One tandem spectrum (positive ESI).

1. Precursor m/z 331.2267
81.0701, Intensität 53 = C6H9+
95.0856, Intensität 100 = C7H11+
101.0596, Intensität 41 = C5H9O2+
105.0702, Intensität 35 = C8H9+
107.0854, Intensität 41 = C8H11+
117.0700, Intensität 46 = C9H9+
129.0700, Intensität 33 = C10H9+
145.1012, Intensität 48 = C11H13+ (loss of C10H18O3)
157.1011, Intensität 46 = C12H13+ (loss of C9H18O3)
159.1168, Intensität 36 = C12H15+ (loss of C9H16O3)
162.0917, Intensität 82
163.0949, Intensität 60
171.1167, Intensität 42 = C13H15+ (loss of C8H16O3)
175.0572, Intensität 37
189.0733, Intensität 43
203.0888, Intensität 52
215.0895, Intensität 36
243.1197, Intensität 37
275.2198, Intensität 67
281.1905, Intensität 32 = C20H25O+ (loss of CH6O2)
299.2017, Intensität 84 = C20H27O2+ (loss of CH4O)
313.2156, Intensität 34 = C21H29O2+ (loss of H2O)
Interpretation: The ion is C21H31O3+. Estimated probability 1.00. Retention 11.0 min.

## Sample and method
Source given for the study: environmental samples
MS platform: Q Exactive
Study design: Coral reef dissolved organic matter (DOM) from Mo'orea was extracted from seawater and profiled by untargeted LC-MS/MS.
Method: Q Exactive LC-MS/MS, PPL extract
Material: seawater DOM (PPL extract)
Setting: coral reef, Mo'orea
Title: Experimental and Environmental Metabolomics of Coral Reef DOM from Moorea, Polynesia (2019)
